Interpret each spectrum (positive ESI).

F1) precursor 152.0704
106.0643:1[C7H8N+] 110.0589:1[C6H8NO+] 124.0392:1[C6H6NO2+] 124.0754:3[C7H10NO+] 134.0595:3[C8H8NO+] 134.0961:2 152.0705:100[C8H10NO2+ (precursor)]
Assignment: Composition C8H10NO2+; not identified further. Retention time: 0.8 min.
Ranked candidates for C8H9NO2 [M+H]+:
- Acetaminophen, CC(=O)Nc1ccc(O)cc1, p=0.37
- none of these, p=0.63

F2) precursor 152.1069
108.0803:2[C7H10N+] 117.0690:1[C9H9+] 124.0754:3[C7H10NO+] 124.1115:1[C8H14N+] 128.9864:1 134.0603:1 134.0961:4[C9H12N+] 135.0794:1[C9H11O+] 152.1067:100[C9H14NO+ (precursor)]
Assignment: Composition C9H14NO+; not identified further. Retention time: 1.0 min.
Ranked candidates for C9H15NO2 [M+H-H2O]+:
- 2-(2,3,5,6,7,8-hexahydro-1H-pyrrolizin-1-yl)acetic acid, O=C(O)CC1CCN2CCCC12, p=0.16
- none of these, p=0.84

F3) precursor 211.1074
70.0647:4[C4H8N+] 113.1065:1[C6H13N2+] 123.0427:1[C7H7O2+] 137.0581:3 151.0387:2[C8H7O3+] 151.0741:1[C9H11O2+] 151.0855:2[C8H11N2O+] 165.0541:5[C9H9O3+] 165.1015:13[C9H13N2O+] 169.0481:1 169.0965:2[C8H13N2O2+] 183.0639:1 193.0475:4 193.0654:2 193.0838:2 193.0966:7[C10H13N2O2+] 193.1326:1 211.1076:100[C10H15N2O3+ (precursor)]
Assignment: Composition C10H15N2O3+; not identified further. Likely class: Carboxylic acids and derivatives. Retention time: 1.1 min.
Ranked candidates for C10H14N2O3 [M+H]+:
- Cyclic-Pro-hyp, O=C1C2CC(O)CN2C(=O)C2CCCN12, p=0.07
- Pelopurin A, O=C1C2CCCN2C(=O)C2(O)CCCN12, p=0.06
- none of these, p=0.87

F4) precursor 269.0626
139.0753:1[C8H11O2+] 157.0859:2[C8H13O3+] 165.0527:1 177.0539:1[C10H9O3+] 179.0680:5[C8H12NaO3+] 181.0488:2[C9H9O4+] 181.1226:1 195.0633:6 207.0631:2 209.0432:2[C10H9O5+] 211.1086:2 223.0578:5[C9H12NaO5+] 225.0741:4 233.0438:1 251.0515:10[C10H12NaO6+] 251.1044:3 251.1373:4 269.0623:100[C10H14NaO7+ (precursor)]
Assignment: Ion C10H14NaO7+, likely [M+Na]+ of C10H14O7; structure open. Retention time: 1.3 min.

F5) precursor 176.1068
120.0803:1[C8H10N+] 132.0434:1[C8H6NO+] 134.0959:4[C9H12N+] 148.0385:1 148.0752:1[C9H10NO+] 148.1115:2[C10H14N+] 158.0964:1[C11H12N+] 161.0468:1 176.1055:100[C11H14NO+ (precursor)]
Assignment: Composition C11H14NO+; not identified further. Retention time: 1.6 min.

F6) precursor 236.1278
111.0527:1 152.0417:1 160.0746:1 160.1329:2 174.1273:1 176.0694:1 176.1062:1[C11H14NO+] 190.0487:1 190.0852:2[C11H12NO2+] 190.1220:5[C12H16NO+] 192.1010:1[C11H14NO2+] 204.0642:1 208.0955:1[C11H14NO3+] 218.0441:1 218.0800:3 218.1167:21[C13H16NO2+] 218.1550:1 236.1261:100[C13H18NO3+ (precursor)]
Assignment: Composition C13H18NO3+; not identified further. Retention time: 1.7 min.

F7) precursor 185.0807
81.0333:8[C5H5O+] 95.0487:8[C6H7O+] 97.0645:11[C6H9O+] 111.0436:10[C6H7O2+] 115.0862:9 121.0644:18[C8H9O+] 125.0229:19[C6H5O3+] 125.0594:22[C7H9O2+] 126.0907:8 139.0385:22[C7H7O3+] 139.0750:64[C8H11O2+] 149.0592:20[C9H9O2+] 153.0176:8 167.0341:9 167.0700:43[C9H11O3+] 167.1171:9 168.1013:7 185.0805:100[C9H13O4+ (precursor)]
Assignment: Ion C9H13O4+, likely [M+H]+ of C9H12O4; structure open. Retention time: 1.7 min.

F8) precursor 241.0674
115.0388:1[C5H7O3+] 149.0595:1[C9H9O2+] 151.0385:2[C8H7O3+] 153.0544:1[C8H9O3+] 167.0703:2[C9H11O3+] 177.0535:2 179.0674:3[C8H12NaO3+] 179.1185:1 181.0490:3[C9H9O4+] 181.0977:1 195.0634:6 205.0493:1 209.0428:1 223.0573:14[C9H12NaO5+] 223.0945:1 223.1112:2 223.1432:4 241.0681:100[C9H14NaO6+ (precursor)]
Assignment: Ion C9H14NaO6+, likely [M+Na]+ of C9H14O6; structure open. Retention time: 1.9 min.

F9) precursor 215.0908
97.0644:16[C6H9O+] 109.0641:15[C7H9O+] 111.0436:17[C6H7O2+] 113.0589:11[C6H9O2+] 115.0382:12[C5H7O3+] 137.0596:27[C8H9O2+] 143.0489:13[C10H7O+] 151.0752:55[C9H11O2+] 155.0700:100[C8H11O3+] 159.0800:13 165.0542:16[C9H9O3+] 169.0860:32[C9H13O3+] 179.0699:46[C10H11O3+] 183.0639:11[C9H11O4+] 187.0389:20 187.0739:22 187.1099:11 197.0812:29
Assignment: Ion C10H15O5+, likely [M+H]+ of C10H14O5; structure open. Retention time: 2.6 min.

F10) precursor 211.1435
109.0642:1[C7H9O+] 111.0439:3[C6H7O2+] 123.0801:1[C8H11O+] 137.0598:2[C8H9O2+] 147.0803:3[C10H11O+] 151.0390:1 151.0752:7[C9H11O2+] 153.0547:2 165.0544:3 165.0907:8[C10H13O2+] 167.0694:1 175.0750:2 179.0675:1 183.0654:2 193.0505:3 193.0851:12 193.1333:27[C11H17N2O+] 211.1438:100[C11H19N2O2+ (precursor)]
Assignment: Composition C11H19N2O2+; not identified further. Retention time: 2.7 min.

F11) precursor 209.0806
89.0590:1[C4H9O2+] 103.0747:1 111.0434:1[C6H7O2+] 121.0642:10[C8H9O+] 135.0799:20[C9H11O+] 149.0236:1[C8H5O3+] 149.0592:24[C9H9O2+] 149.0953:1 163.0748:22[C10H11O2+] 163.1110:1 167.0697:16[C9H11O3+] 181.0493:1[C9H9O4+] 181.0853:10[C10H13O3+] 181.1328:2 191.0691:6[C11H11O3+] 191.1025:1 191.1170:1 209.0797:100[C11H13O4+ (precursor)]
Assignment: Composition C11H13O4+; not identified further. Retention time: 2.8 min.

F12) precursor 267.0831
163.0744:1[C10H11O2+] 177.0879:1[C9H14NaO2+] 179.1043:2[C9H16NaO2+] 193.0843:1[C11H13O3+] 203.0688:1 203.1057:2 205.0831:1[C10H14NaO3+] 207.0630:2[C9H12NaO4+] 207.0992:1 209.0782:3[C9H14NaO4+] 221.0795:4 221.1136:2 223.0939:3[C10H16NaO4+] 249.0378:1 249.0734:5[C11H14NaO5+] 249.1109:2 249.1257:1 267.0833:100[C11H16NaO6+ (precursor)]
Assignment: Ion C11H16NaO6+, likely [M+Na]+ of C11H16O6; structure open. Retention time: 2.8 min.

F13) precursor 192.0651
132.0439:100[C8H6NO+] 160.0389:34[C9H6NO2+] 164.0701:15[C9H10NO2+] 192.0651:29[C10H10NO3+ (precursor)]
Assignment: Ion C10H10NO3+, likely [M+H]+ of C10H9NO3; structure open. Retention time: 3.4 min.

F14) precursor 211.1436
70.0648:3[C4H8N+] 86.0960:12[C5H12N+] 98.0596:2[C5H8NO+] 109.0645:1[C7H9O+] 123.0801:1[C8H11O+] 137.0594:1[C8H9O2+] 137.0957:1[C9H13O+] 147.0437:1 151.0749:3[C9H11O2+] 151.1116:1[C10H15O+] 165.0906:2[C10H13O2+] 170.0570:5 175.1110:1 179.0698:5 183.1487:4[C10H19N2O+] 193.0854:3 193.1211:2 211.1436:100[C11H19N2O2+ (precursor)]
Assignment: Composition C11H19N2O2+; not identified further. Likely class: Carboxylic acids and derivatives. Retention time: 3.7 min.

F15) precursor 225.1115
109.0644:3[C7H9O+] 111.0437:5[C6H7O2+] 119.0852:3[C9H11+] 123.0439:3[C7H7O2+] 137.0958:5[C9H13O+] 147.0803:7[C10H11O+] 151.0751:4[C9H11O2+] 161.0959:14[C11H13O+] 163.0726:8 165.0547:4[C9H9O3+] 165.0907:20[C10H13O2+] 179.0700:5[C10H11O3+] 179.1064:23[C11H15O2+] 189.0906:15[C12H13O2+] 193.1336:3 207.0653:5 207.1012:72[C12H15O3+] 225.1116:100[C12H17O4+ (precursor)]
Assignment: Ion C12H17O4+, likely [M+H]+ of C12H16O4; structure open. Retention time: 3.8 min.

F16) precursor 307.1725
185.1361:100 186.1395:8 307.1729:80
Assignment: Unassigned. Retention time: 4.3 min.

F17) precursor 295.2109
59.0489:97[C3H7O+] 101.0592:7[C5H9O2+] 103.0750:100[C5H11O2+] 117.0907:28[C6H13O2+] 153.0527:6 161.1169:14[C8H17O3+] 165.0529:5 197.0460:5 207.1050:6 231.1445:5 235.1016:9 237.1163:8 249.1185:9 251.1335:5 259.1399:6 263.0969:9 277.1155:11 277.1514:17
Assignment: Ion C14H31O6+, likely [M+H]+ of C14H30O6; structure open. Likely class: Organooxygen compounds. Retention time: 4.4 min.
Ranked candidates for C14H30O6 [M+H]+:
- CC(O)COC(C)COC(C)COC(C)COCCO (in silico), p=0.11
- none of these, p=0.89

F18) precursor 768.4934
87.0436:18[C4H7O2+] 89.0593:100[C4H9O2+] 90.0626:2 107.0700:7[C4H11O3+] 117.0903:2 130.0855:2 131.0701:6[C6H11O3+] 133.0856:85[C6H13O3+] 134.0885:3 151.0967:3 175.0959:3 177.1117:15[C8H17O4+]
Assignment: Ion C34H74NO17+, likely [M+NH4]+ of C34H70O17; structure open. Likely class: Organooxygen compounds. Retention time: 4.5 min.
Ranked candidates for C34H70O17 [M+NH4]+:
- CCC(CO)(COCCOCCOCCOCCOCCOCCOCCO)COCCOCCOCCOCCOCCOCCOCCO (in silico), p=0.07
- CCC(COCCOCCOCCOCCO)(COCCOCCOCCOCCOCCO)COCCOCCOCCOCCOCCO (in silico), p=0.04
- none of these, p=0.89

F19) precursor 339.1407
59.0467:4 59.0497:14[C3H7O+] 89.0592:18[C4H9O2+] 101.0591:3[C5H9O2+] 103.0748:24[C5H11O2+] 117.0905:6[C6H13O2+] 125.0204:3[C4H6NaO3+] 147.1011:10[C7H15O3+] 161.1166:3[C8H17O3+] 191.1038:3[C10H16NaO2+] 209.0779:11[C9H14NaO4+] 223.0939:3[C10H16NaO4+] 235.0943:3[C11H16NaO4+] 279.1197:13[C13H20NaO5+] 307.1141:4[C14H20NaO6+] 321.1303:8[C15H22NaO6+] 321.1669:5 339.1400:100[C15H24NaO7+ (precursor)]
Assignment: Ion C15H24NaO7+, likely [M+Na]+ of C15H24O7; structure open. Retention time: 4.6 min.

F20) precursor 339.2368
59.0494:87[C3H7O+] 89.0592:77[C4H9O2+] 101.0594:13[C5H9O2+] 103.0749:100[C5H11O2+] 107.0697:11[C4H11O3+] 117.0906:34[C6H13O2+] 147.1011:40[C7H15O3+] 161.1168:13[C8H17O3+] 181.0836:11 191.1039:21 209.0781:15 223.0928:9 261.0748:13 271.0592:10 279.1195:94 307.1135:18 321.1283:26 321.1650:14
Assignment: Ion C16H35O7+, likely [M+H]+ of C16H34O7; structure open. Likely class: Organooxygen compounds. Retention time: 4.6 min.

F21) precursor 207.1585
55.0545:4 57.0701:6[C4H9+ from *CCCC] 83.0851:8[C6H11+] 89.0592:100[C4H9O2+ from *CCOCCO] 101.0956:16[C6H13O+ from *CCOCCCC] 107.0698:10[C4H11O3+ from *OCCOCCO] 133.0856:26[C6H13O3+ from *CCOCCOCCO] 145.1220:6[C8H17O2+ from *CCOCCOCCCC] 147.0800:5 147.1164:5 151.0960:22[C6H15O4+ from *OCCOCCOCCO] 161.0955:6 165.0906:8 175.0384:5 179.0698:3 179.1058:4 189.0902:7 189.1266:5
Assignment: [M+H]+ of C10H22O4: Triethylene glycol monobutyl ether, CCCCOCCOCCOCCO. Likely class: Organooxygen compounds. Retention time: 4.8 min.
Ranked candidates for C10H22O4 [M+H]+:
- Triethylene glycol monobutyl ether, CCCCOCCOCCOCCO, p=0.93
- none of these, p=0.07

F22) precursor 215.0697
121.0280:48[C7H5O2+] 187.0745:1 215.0697:100[C13H11O3+ (precursor)]
Assignment: Composition C13H11O3+; not identified further. Retention time: 4.8 min.

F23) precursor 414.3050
59.0467:11 59.0497:43[C3H7O+] 87.0441:7[C4H7O2+] 89.0592:46[C4H9O2+] 101.0593:11[C5H9O2+] 103.0749:100[C5H11O2+] 115.0754:8[C6H11O2+] 117.0906:35[C6H13O2+] 137.0587:9[C8H9O2+] 147.1012:31[C7H15O3+] 161.1167:33[C8H17O3+] 175.1326:7[C9H19O3+] 205.1434:9[C10H21O4+] 209.0783:7 219.1579:7[C11H23O4+] 223.0955:7 333.1707:6 414.3056:24[C19H44NO8+ (precursor)]
Assignment: Ion C19H44NO8+, likely [M+NH4]+ of C19H40O8; structure open. Likely class: Organooxygen compounds. Retention time: 5.3 min.

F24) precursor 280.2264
110.0596:14[C6H8NO+] 110.0959:6[C7H12N+] 177.1269:2 230.1893:4[C16H24N+] 248.2002:100[C16H26NO+] 262.1481:3 280.2261:45[C17H30NO2+ (precursor)]
Assignment: Ion C17H30NO2+, likely [M+H]+ of C17H29NO2; structure open. Retention time: 5.5 min.

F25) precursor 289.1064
121.0644:2 133.0281:34[C8H5O2+] 137.0594:100[C8H9O2+] 151.0387:23[C8H7O3+] 165.0543:31[C9H9O3+] 169.0756:5 229.0847:2 243.1014:2 271.0952:5[C16H15O4+] 271.1322:3 271.1673:3 289.1054:35[C16H17O5+ (precursor)]
Assignment: Ion C16H17O5+, likely [M+H]+ of C16H16O5; structure open. Likely class: Stilbenes. Retention time: 5.5 min.
Ranked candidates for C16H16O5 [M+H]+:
- 1,2-bis(4-hydroxy-3-methoxyphenyl)ethanone, COc1cc(CC(=O)c2ccc(O)c(OC)c2)ccc1O, p=0.23
- COc1ccc(C(=O)Cc2ccc(O)c(OC)c2)c(O)c1, p=0.03
- none of these, p=0.74

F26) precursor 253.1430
99.0436:25[C5H7O2+] 107.0851:4[C8H11+] 119.0852:5[C9H11+] 123.0801:6[C8H11O+] 137.0957:14[C9H13O+] 139.0748:5[C8H11O2+] 175.1113:7[C12H15O+] 179.1061:6[C11H15O2+] 189.1269:5[C13H17O+] 193.0858:5[C11H13O3+] 193.1217:9[C12H17O2+] 195.1011:4[C11H15O3+] 207.1371:9[C13H19O2+] 217.1217:14[C14H17O2+] 225.0898:4 235.1320:23[C14H19O3+] 235.1650:4 253.1418:100[C14H21O4+ (precursor)]
Assignment: Composition C14H21O4+; not identified further. Retention time: 5.5 min.

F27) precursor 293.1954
101.0592:100[C5H9O2+] 123.0411:7 123.0802:3 149.0229:12 175.0745:6 179.0675:11 203.0700:6 215.1070:3 221.0793:3 229.1570:3 233.0788:3 233.1146:8 233.1499:3 247.1306:6 247.1669:3 257.1530:5 275.1262:7 275.1631:10
Assignment: Composition C14H29O6+; not identified further. Retention time: 5.6 min.

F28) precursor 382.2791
59.0468:8 59.0498:27[C3H7O+] 87.0441:3 97.0643:11[C6H9O+] 99.0803:3 101.0595:2 115.0749:100[C6H11O2+] 117.0905:46[C6H13O2+] 135.1013:3 173.1163:4[C9H17O3+] 175.1324:11[C9H19O3+] 231.1593:2 322.1682:4 340.1174:2 364.1196:2 364.2485:3
Assignment: Ion C18H40NO7+, likely [M+NH4]+ of C18H36O7; structure open. Likely class: Organooxygen compounds. Retention time: 5.9 min.
Ranked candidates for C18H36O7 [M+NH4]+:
- CC(O)COC(C)COC(C)COC(C)COC(C)COCC1CO1 (in silico), p=0.07
- CC(O)COC(C)COCC(C)OCC(C)OCC1COC(C)(C)O1, p=0.04
- CC(=O)COCC(C)OCC(C)OCC(C)OCC(C)OCC(C)O (in silico), p=0.03
- none of these, p=0.86

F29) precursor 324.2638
113.1070:15[C6H13N2+] 114.0909:100[C6H12NO+] 193.1696:3 208.1804:15[C12H22N3+] 209.1644:56[C12H21N2O+] 211.1808:3 226.1909:94[C12H24N3O+] 306.2535:4 324.2637:38[C18H34N3O2+ (precursor)]
Assignment: Ion C18H34N3O2+, likely [M+H]+ of C18H33N3O2; structure open. Retention time: 6.2 min.
Ranked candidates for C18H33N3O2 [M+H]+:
- CCCCCC(=O)NCCCCCC(=O)NCCCCCC#N (in silico), p=0.10
- none of these, p=0.90

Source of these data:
Source given for the study: environmental samples
Instrument: LTQ Orbitrap Elite
Material: aerosol
Setting: coastal air
Method: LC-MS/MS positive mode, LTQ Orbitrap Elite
Site: Imperial Beach
Latitude and longitude as deposited: 32.58 N, 117.13 W
Study: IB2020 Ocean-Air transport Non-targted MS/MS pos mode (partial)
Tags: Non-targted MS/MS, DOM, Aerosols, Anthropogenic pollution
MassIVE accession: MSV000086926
